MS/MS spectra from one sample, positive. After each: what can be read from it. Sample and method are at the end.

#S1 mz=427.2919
# TOP, above 60% of base peak
215.1391 [C10H19N2O3+]
# MID, 5-25%
70.0668 86.0978 [C5H12N+] 169.1347 [C9H17N2O+] 185.1652 [C10H21N2O+] 216.1412
# LOW, below 5%
72.0817 [C4H10N+] 110.0716 [C5H8N3+] 188.0738 197.1276 229.1572 [C11H21N2O3+] 267.1065
Interpretation: C21H39N4O5+; most likely C21H38N4O5 as [M+H]+. No structure assigned. (p = 0.97). RT = 197 s.
Chance of each structure for C21H38N4O5 [M+H]+: CC(C)CC(NC(=O)C(N)C(C)C)C(=O)N1CCCC1C(=O)NC(C(=O)O)C(C)C: 0.15 | CCC(C)C(NC(=O)C(N)C(C)C)C(=O)N1CCCC1C(=O)NC(C(=O)O)C(C)C (in silico): 0.07 | none of these: 0.78

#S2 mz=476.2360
# TOP, above 60% of base peak
159.0769 [C6H11N2O3+] 169.0605 187.0718 [C7H11N2O4+] 219.1346 [C9H19N2O4+]
# HIGH, 25-60%
86.0973 [C5H12N+] 131.0826 [C5H11N2O2+] 132.1031 [C6H14NO2+] 141.0666 [C6H9N2O2+] 173.1291 [C8H17N2O2+] 201.1240 [C9H17N2O3+] 258.1109 299.1353 327.1311 [C13H19N4O6+]
# MID, 5-25%
102.0555 [C4H8NO2+] 113.0725 [C5H9N2O+] 155.1183 [C8H15N2O+] 183.1154 198.0889 [C8H12N3O3+] 202.0844 212.1051 216.0992 [C8H14N3O4+] 220.1369 230.0758 230.1172 240.0983 [C10H14N3O4+] 309.1208 [C12H21O9+] 345.1434 394.2074
Interpretation: C19H34N5O9+; most likely C19H33N5O9 as [M+H]+. No structure assigned. (p = 0.98). RT = 148 s

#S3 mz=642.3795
# TOP, above 60% of base peak
187.1086 [C8H15N2O3+] 242.1504 [C11H20N3O3+] 325.1876 343.2007
# HIGH, 25-60%
214.1557 [C10H20N3O2+] 326.1810 438.2696 456.2836 [C21H38N5O6+]
# MID, 5-25%
120.0819 [C8H10N+] 188.1132 196.1448 [C10H18N3O+] 197.1300 [C10H17N2O2+] 212.1032 [C9H14N3O3+] 215.1591 224.1402 [C11H18N3O2+] 225.1244 [C11H17N2O3+] 300.1925 307.1765 308.1613 344.1960 393.2523 414.2388 [C18H32N5O6+] 420.2595 428.2886 439.2729 457.2841 624.3687 642.3782 [precursor]
Interpretation: C29H52N7O9+; most likely C29H51N7O9 as [M+H]+. No structure assigned. (p = 0.94). RT = 207 s

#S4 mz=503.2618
# TOP, above 60% of base peak
159.0924 [C10H11N2+] 186.0879 [C7H12N3O3+] 187.0734 272.1758 [C16H22N3O+]
# HIGH, 25-60%
130.0658 [C9H8N+] 170.0608 [C11H8NO+] 200.1439 [C14H18N+] 204.0992 [C7H14N3O4+] 255.1495 [C16H19N2O+]
# MID, 5-25%
84.0451 [C4H6NO+] 86.0969 [C5H12N+] 101.0716 [C4H9N2O+] 131.1192 [C6H15N2O+] 132.0813 [C9H10N+] 144.0803 [C10H10N+] 188.0765 198.1299 [C14H16N+] 201.1463 205.1012 227.1558 [C15H19N2+] 242.1509 [C11H20N3O3+] 243.1360 256.1540 273.1802 283.1432 300.1714 [C17H22N3O2+] 317.1826 [C13H25N4O5+] 486.2336 [C24H32N5O6+ (NH3 lost)]
Interpretation: C24H35N6O6+; most likely C24H34N6O6 as [M+H]+. No structure assigned. (p = 0.99). RT = 184 s.
Chance of each structure for C24H34N6O6 [M+H]+: CC(C)CC(NC(=O)C(N)Cc1c[nH]c2ccccc12)C(=O)NC(CCC(N)=O)C(=O)NCC(=O)O (in silico): 0.14 | CCC(C)C(NC(=O)C(N)Cc1c[nH]c2ccccc12)C(=O)NC(CCC(N)=O)C(=O)NCC(=O)O (in silico): 0.05 | none of these: 0.81

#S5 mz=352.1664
# TOP, above 60% of base peak
120.0813 [C8H10N+ phenylalanine immonium]
# HIGH, 25-60%
188.0716 [C11H10NO2+ (piece *C(Cc1c[nH]c2ccccc12)C(=O)O)]
# MID, 5-25%
103.0541 [C8H7+] 121.0851 146.0610 [C9H8NO+] 159.0935 [C10H11N2+ tryptophan immonium] 189.0735 205.0990 [C11H13N2O2+ (piece *NC(Cc1c[nH]c2ccccc12)C(=O)O)]
# LOW, below 5%
86.0988 144.0823 [C10H10N+] 157.1341 170.0617
Interpretation: Level 2: H-phe-trp-oh | C20H21N3O3 | [M+H]+ | NC(Cc1ccccc1)C(=O)NC(Cc1c[nH]c2ccccc12)C(=O)O. RT = 209 s

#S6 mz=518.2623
# TOP, above 60% of base peak
274.1193 [C14H16N3O3+] 302.1143 [C15H16N3O4+]
# HIGH, 25-60%
143.0459 [C5H7N2O3+]
# MID, 5-25%
130.0654 [C9H8N+] 132.0810 [C9H10N+] 158.0851 159.0911 [C10H11N2+] 187.0870 [C11H11N2O+] 217.1547 [C10H21N2O3+] 256.1081 [C14H14N3O2+] 275.1211 284.1033 [C15H14N3O3+] 303.1174
# LOW, below 5%
169.0790 171.1127 233.1501 239.0825 [C14H11N2O2+] 267.0781 401.1819
Interpretation: C25H36N5O7+; most likely C25H35N5O7 as [M+H]+. No structure assigned. (p = 0.99). RT = 218 s.
Chance of each structure for C25H35N5O7 [M+H]+: CC(C)C(NC(=O)C(NC(=O)C(Cc1c[nH]c2ccccc12)NC(=O)C(N)CC(=O)O)C(C)C)C(=O)O (in silico): 0.16 | none of these: 0.84

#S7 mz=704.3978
# TOP, above 60% of base peak
316.1882
# HIGH, 25-60%
101.0724 [C4H9N2O+] 219.1354 233.1640 389.2195
# MID, 5-25%
84.0463 120.0808 [C8H10N+] 165.1038 [C9H13N2O+] 185.0932 [C8H13N2O3+] 186.0984 200.1402 [C9H18N3O2+] 227.1019 228.1370 245.1376 257.1210 261.1600 [C15H21N2O2+] 276.1361 [C14H18N3O3+] 298.1791 317.1894 390.2211 426.2291 427.2324 444.2459 445.2525 471.2742 644.0052 686.3823 704.3970 [precursor]
Interpretation: C34H54N7O9+; most likely C34H53N7O9 as [M+H]+. No structure assigned. (p = 0.94). RT = 224 s

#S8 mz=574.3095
# TOP, above 60% of base peak
231.0981 [C9H15N2O5+] 259.0933 [C10H15N2O6+]
# HIGH, 25-60%
203.1396 [C9H19N2O3+]
# MID, 5-25%
86.0974 [C5H12N+] 102.0556 [C4H8NO2+] 132.1021 [C6H14NO2+] 157.1342 [C8H17N2O+] 183.1136 [C9H15N2O2+] 185.1287 [C9H17N2O2+] 195.0782 [C9H11N2O3+] 200.1399 [C9H18N3O2+] 201.1261 213.0893 [C9H13N2O4+] 215.1397 [C10H19N2O3+] 228.1359 [C10H18N3O3+] 232.1012 241.0829 [C10H13N2O5+] 243.1332 260.0962 279.1356 [C14H19N2O4+] 312.1558 [C14H22N3O5+] 316.2276 [C20H30NO2+] 326.1706 343.1664 354.1667 [C16H24N3O6+] 355.1705 372.1768 373.1813
Interpretation: C25H44N5O10+; most likely C25H43N5O10 as [M+H]+. No structure assigned. (p = 0.97). RT = 209 s

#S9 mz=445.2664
# TOP, above 60% of base peak
187.1085 [C8H15N2O3+]
# MID, 5-25%
86.0974 [C5H12N+] 127.0872 [C6H11N2O+] 129.1031 [C6H13N2O+] 142.0870 [C7H12NO2+] 188.1119 201.1240 [C9H17N2O3+] 215.1035 [C9H15N2O4+] 231.1709 [C11H23N2O3+]
# LOW, below 5%
72.0819 169.0973 [C8H13N2O2+] 170.0823 185.1659 216.1065 430.2264
Interpretation: C20H37N4O7+; most likely C20H36N4O7 as [M+H]+. No structure assigned. Class: Polypeptides. (p = 0.98). RT = 194 s.
Chance of each structure for C20H36N4O7 [M+H]+: CC(C)CC(NC(=O)C(NC(=O)C(N)CC(=O)O)C(C)C)C(=O)NC(C(=O)O)C(C)C (in silico): 0.16 | CCC(C)C(NC(=O)C(NC(=O)C(N)CC(=O)O)C(C)C)C(=O)NC(C(=O)O)C(C)C (in silico): 0.05 | none of these: 0.79

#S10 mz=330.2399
# TOP, above 60% of base peak
86.0971 [C5H12N+]
# HIGH, 25-60%
72.0823 [C4H10N+] 130.0857 [C6H12NO2+] 159.0921 [C10H11N2+] 185.1657 [C10H21N2O+] 274.1169
# MID, 5-25%
74.0609 [C3H8NO+] 84.0811 [C5H10N+] 87.0997 105.0326 130.0668 [C9H8N+] 132.0806 [C9H10N+] 136.0687 141.1039 [C7H13N2O+] 143.0463 [C5H7N2O3+] 144.0838 147.1132 [C6H15N2O2+] 149.0589 [C7H7N3O+•] 158.0860 170.0633 173.1293 [C8H17N2O2+] 183.0910 186.1642 187.0869 189.0887 [C7H13N2O4+] 213.1585 231.1689 272.1745
Interpretation: C16H32N3O4+; most likely C16H31N3O4 as [M+H]+. No structure assigned. (p = 0.99). RT = 181 s.
Chance of each structure for C16H31N3O4 [M+H]+: Leu-Val-Val, CC(C)CC(N)C(=O)NC(C(=O)NC(C(=O)O)C(C)C)C(C)C: 0.08 | Val-Ile-Val, CCC(C)C(NC(=O)C(N)C(C)C)C(=O)NC(C(=O)O)C(C)C: 0.05 | Ile-Val-Val, CCC(C)C(N)C(=O)NC(C(=O)NC(C(=O)O)C(C)C)C(C)C: 0.05 | Val-Leu-Val, CC(C)CC(NC(=O)C(N)C(C)C)C(=O)NC(C(=O)O)C(C)C: 0.04 | none of these: 0.78

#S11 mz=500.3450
# TOP, above 60% of base peak
86.0973 [C5H12N+] 143.1182 [C7H15N2O+] 185.1654 [C10H21N2O+] 270.1812 [C13H24N3O3+]
# HIGH, 25-60%
171.1148 [C8H15N2O2+] 213.1603 [C11H21N2O2+] 355.2719 [C18H35N4O3+]
# MID, 5-25%
102.0538 118.0874 [C5H12NO2+] 120.0819 [C8H10N+] 136.0769 [C8H10NO+] 144.1188 157.0983 [C7H13N2O2+] 159.0874 [C5H11N4O2+] 182.0801 186.1688 188.0723 [C11H10NO2+] 201.1248 [C9H17N2O3+] 205.0977 [C11H13N2O2+] 229.1563 [C11H21N2O3+] 231.1690 232.1344 [C14H18NO2+] 242.1833 267.1318 [C8H19N4O6+] 271.1829 272.1901 383.2666 [C19H35N4O4+] 397.2495
Interpretation: C24H46N5O6+; most likely C24H45N5O6 as [M+H]+. No structure assigned. (p = 0.95). RT = 217 s

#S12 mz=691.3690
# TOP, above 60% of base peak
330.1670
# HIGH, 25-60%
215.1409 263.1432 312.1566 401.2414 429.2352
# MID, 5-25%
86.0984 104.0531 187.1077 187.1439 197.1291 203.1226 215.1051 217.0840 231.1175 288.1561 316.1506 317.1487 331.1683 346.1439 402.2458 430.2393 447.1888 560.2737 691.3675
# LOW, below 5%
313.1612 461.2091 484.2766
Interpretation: No confident match or formula. RT = 221 s

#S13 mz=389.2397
# TOP, above 60% of base peak
143.1189 [C7H15N2O+]
# HIGH, 25-60%
86.0973 [C5H12N+] 219.1352 [C9H19N2O4+]
# MID, 5-25%
74.0596 [C3H8NO+] 115.0862 [C5H11N2O+] 118.0861 [C5H12NO2+] 129.1034 [C6H13N2O+] 144.1236 155.1181 [C8H15N2O+] 159.0907 171.1119 173.1281 [C8H17N2O2+] 183.1141 [C9H15N2O2+] 201.1244 [C9H17N2O3+] 215.1414 [C10H19N2O3+] 229.1190 [C10H17N2O4+] 246.1225 272.1587 314.2086 [C15H28N3O4+ (C2H5NO2 lost)]
# LOW, below 5%
101.0716 116.0708 132.1039 136.0739 152.1082 187.1441 [C9H19N2O2+] 226.1585 [C16H20N+] 325.2237 371.2260
Interpretation: C17H33N4O6+; most likely C17H32N4O6 as [M+H]+. No structure assigned. (p = 0.96). RT = 182 s

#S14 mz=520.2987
# TOP, above 60% of base peak
159.1129 [C7H15N2O2+] 185.0932 [C8H13N2O3+] 272.1257 [C11H18N3O5+]
# HIGH, 25-60%
130.0863 [C6H12NO2+] 175.1079 [C7H15N2O3+] 187.1080 [C8H15N2O3+] 254.1149 [C11H16N3O4+]
# MID, 5-25%
86.0972 [C5H12N+] 141.0663 [C6H9N2O2+] 157.0995 159.0781 [C6H11N2O3+] 160.1181 173.1291 [C8H17N2O2+] 186.0949 201.1255 [C9H17N2O3+] 203.1026 [C8H15N2O4+] 210.0895 228.1007 231.1739 255.1164 270.1456 [C12H20N3O4+] 273.1284 290.1372 [C11H20N3O6+] 318.2029 [C14H28N3O5+] 325.1875 343.2013 361.2113 371.1932 [C16H27N4O6+]
Interpretation: C22H42N5O9+; most likely C22H41N5O9 as [M+H]+. No structure assigned. (p = 0.97). RT = 179 s

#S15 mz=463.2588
# TOP, above 60% of base peak
173.1294 [C8H17N2O2+]
# HIGH, 25-60%
86.0976 [C5H12N+] 201.1226
# MID, 5-25%
110.0715 [C5H8N3+] 120.0810 [C8H10N+] 150.0583 [C5H12NO2S+] 174.1294 [C12H16N+] 187.0723 [C7H11N2O4+] 187.1100 [C8H15N2O3+] 187.1457 [C9H19N2O2+] 227.0564 263.1434 [C11H23N2O3S+] 348.1519 [C18H24N2O3S+•] 461.2348
# LOW, below 5%
129.1084 147.1168 [C11H15+] 155.1191 [C8H15N2O+] 159.0878 [C5H11N4O2+] 203.1172 [C12H15N2O+] 249.0789
Interpretation: C20H39N4O6S+; most likely C20H38N4O6S as [M+H]+. No structure assigned. (p = 0.93). RT = 214 s

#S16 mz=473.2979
# TOP, above 60% of base peak
215.1403 [C10H19N2O3+] 243.1342 [C11H19N2O4+]
# HIGH, 25-60%
86.0971 [C5H12N+] 201.1241 [C9H17N2O3+] 231.1706 [C11H23N2O3+]
# MID, 5-25%
72.0829 102.0547 [C4H8NO2+] 132.1025 [C6H14NO2+] 183.1154 216.1435 229.1176 [C10H17N2O4+] 242.1484 244.1376 342.2047 [C16H28N3O5+]
# LOW, below 5%
120.0820 [C8H10N+] 197.1304 211.1072 [C10H15N2O3+] 213.1611
Interpretation: C22H41N4O7+; most likely C22H40N4O7 as [M+H]+. No structure assigned. (p = 0.97). RT = 209 s

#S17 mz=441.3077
# TOP, above 60% of base peak
229.1547 [C11H21N2O3+]
# HIGH, 25-60%
215.1382
# MID, 5-25%
70.0664 [C4H8N+] 86.0976 [C5H12N+] 136.0771 [C8H10NO+] 165.0907 183.1487 [C10H19N2O+] 185.1671 [C10H21N2O+] 197.1260 [C5H17N4O4+] 216.1423 230.1561
# LOW, below 5%
155.1197 [C8H15N2O+] 255.1295
Interpretation: C22H41N4O5+; most likely C22H40N4O5 as [M+H]+. No structure assigned. (p = 0.94). RT = 206 s.
Chance of each structure for C22H40N4O5 [M+H]+: CCC(C)C(NC(=O)C1CCCN1C(=O)C(NC(=O)C(N)CC(C)C)C(C)C)C(=O)O (in silico): 0.04 | CC(C)CC(N)C(=O)NC(C(=O)N1CCCC1C(=O)NC(CC(C)C)C(=O)O)C(C)C (in silico): 0.03 | CCC(C)C(N)C(=O)NC(C(=O)N1CCCC1C(=O)NC(C(=O)O)C(C)CC)C(C)C (in silico): 0.03 | none of these: 0.90

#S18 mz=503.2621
# TOP, above 60% of base peak
143.1187 [C7H15N2O+] 315.1461 [C16H19N4O3+]
# HIGH, 25-60%
101.0713 [C4H9N2O+] 171.1141 [C8H15N2O2+] 187.1442 [C9H19N2O2+] 188.0719 [C11H10NO2+] 215.1394 [C10H19N2O3+] 270.1240 [C15H16N3O2+] 316.1306 [C16H18N3O4+]
# MID, 5-25%
84.0453 [C4H6NO+] 86.0972 [C5H12N+] 130.0648 [C9H8N+] 132.0802 [C9H10N+] 144.1220 157.0953 159.0944 188.1462 189.1265 205.0973 [C11H13N2O2+] 216.1430 229.1537 242.1489 271.1268 271.1779 [C12H23N4O3+] 298.1198 [C16H16N3O3+] 299.1718 [C13H23N4O4+] 317.1295 333.1574 [C16H21N4O4+]
Interpretation: C24H35N6O6+; most likely C24H34N6O6 as [M+H]+. No structure assigned. (p = 0.99). RT = 212 s.
Chance of each structure for C24H34N6O6 [M+H]+: CCC(C)C(NC(=O)CN)C(=O)NC(CCC(N)=O)C(=O)NC(Cc1c[nH]c2ccccc12)C(=O)O (in silico): 0.08 | CC(C)CC(NC(=O)CN)C(=O)NC(CCC(N)=O)C(=O)NC(Cc1c[nH]c2ccccc12)C(=O)O (in silico): 0.05 | none of these: 0.87

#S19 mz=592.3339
# TOP, above 60% of base peak
279.1347 [C14H19N2O4+]
# HIGH, 25-60%
366.1653
# MID, 5-25%
70.0668 86.0971 [C5H12N+] 136.0760 [C8H10NO+] 157.0981 [C7H13N2O2+] 182.0824 [C9H12NO3+] 185.0925 [C8H13N2O3+] 199.1826 [C11H23N2O+] 227.1762 [C12H23N2O2+] 280.1370 314.2071 367.1711
# LOW, below 5%
348.1547
Interpretation: C29H46N5O8+; most likely C29H45N5O8 as [M+H]+. No structure assigned. Class: Polypeptides. (p = 0.99). RT = 202 s.
Chance of each structure for C29H45N5O8 [M+H]+: CCC(C)C(N)C(=O)NC(C(=O)NC(CO)C(=O)N1CCCC1C(=O)NC(Cc1ccc(O)cc1)C(=O)O)C(C)CC (in silico): 0.05 | CC(C)CC(N)C(=O)NC(CC(C)C)C(=O)NC(CO)C(=O)N1CCCC1C(=O)NC(Cc1ccc(O)cc1)C(=O)O (in silico): 0.04 | CCC(C)C(NC(=O)C(N)CC(C)C)C(=O)NC(CO)C(=O)N1CCCC1C(=O)NC(Cc1ccc(O)cc1)C(=O)O (in silico): 0.03 | none of these: 0.88

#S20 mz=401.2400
# TOP, above 60% of base peak
187.1086 [C8H15N2O3+]
# HIGH, 25-60%
187.1448 [C9H19N2O2+]
# MID, 5-25%
70.0663 [C4H8N+] 86.0967 [C5H12N+] 101.0718 [C4H9N2O+] 142.1236 [C8H16NO+] 143.1187 [C7H15N2O+] 188.1101 188.1491
# LOW, below 5%
229.1548
Interpretation: C18H33N4O6+; most likely C18H32N4O6 as [M+H]+. No structure assigned. Class: Polypeptides. (p = 0.98). RT = 150 s.
Chance of each structure for C18H32N4O6 [M+H]+: CCC(C)C(NC(=O)C(N)C(C)O)C(=O)N1CCCC1C(=O)NC(C)C(=O)O (in silico): 0.08 | CC(C)CC(NC(=O)C(N)C(C)O)C(=O)N1CCCC1C(=O)NC(C)C(=O)O (in silico): 0.06 | none of these: 0.86

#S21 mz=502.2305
# TOP, above 60% of base peak
302.1502 [C16H20N3O3+]
# HIGH, 25-60%
201.1232 205.0983 [C11H13N2O2+] 303.1508
# MID, 5-25%
70.0657 [C4H8N+] 86.0975 [C5H12N+] 102.0561 [C4H8NO2+] 132.1018 [C6H14NO2+] 141.1048 145.0619 [C5H9N2O3+] 172.0716 [C6H10N3O3+] 173.0930 [C7H13N2O3+] 188.0728 [C11H10NO2+] 189.1254 [C8H17N2O3+] 201.0859 202.1273 229.1181 230.0774 [C8H12N3O5+] 281.1266 [C12H17N4O4+] 299.1390 430.2279
# LOW, below 5%
117.0671 [C4H9N2O2+] 136.0778 143.1206 173.1292 [C8H17N2O2+] 181.0973 [C9H13N2O2+] 189.0759 271.1372
Interpretation: C24H32N5O7+; most likely C24H31N5O7 as [M+H]+. No structure assigned. Class: Polypeptides. (p = 0.96). RT = 191 s.
Chance of each structure for C24H31N5O7 [M+H]+: CC(NC(=O)C(N)CCC(=O)O)C(=O)N1CCCC1C(=O)NC(Cc1c[nH]c2ccccc12)C(=O)O (in silico): 0.08 | CC(N)C(=O)NC(CCC(=O)O)C(=O)N1CCCC1C(=O)NC(Cc1c[nH]c2ccccc12)C(=O)O (in silico): 0.06 | none of these: 0.86

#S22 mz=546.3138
# TOP, above 60% of base peak
185.1660 [C10H21N2O+] 213.1611 [C11H21N2O2+]
# HIGH, 25-60%
201.1237 [C9H17N2O3+] 229.1194 [C10H17N2O4+] 342.2026 [C16H28N3O5+]
# MID, 5-25%
72.0829 86.0971 [C5H12N+] 102.0556 [C4H8NO2+] 106.0503 [C3H8NO3+] 126.0557 [C6H8NO2+] 183.1131 [C9H15N2O2+] 186.1692 187.1084 [C8H15N2O3+] 205.1187 [C8H17N2O4+] 211.1084 [C10H15N2O3+] 214.1629 225.1244 [C11H17N2O3+] 242.1492 [C11H20N3O3+] 282.1784 [C9H24N5O5+] 316.1514 [C13H22N3O6+] 334.1631 [C13H24N3O7+] 343.2070
# LOW, below 5%
213.0865 243.1339 [C11H19N2O4+] 270.1479 298.1415 [C13H20N3O5+] 324.1897 [C11H26N5O6+] 441.2726 [C21H37N4O6+]
Interpretation: C24H44N5O9+; most likely C24H43N5O9 as [M+H]+. No structure assigned. (p = 0.98). RT = 169 s

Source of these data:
Organism: Acinonyx jubatus
Mass spectrometer: maXis
Treatment: pre-transition diet
Health: healthy
Material: feces
Dataset: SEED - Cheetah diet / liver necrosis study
Keywords: cheetah, liver, diet, food, fecal
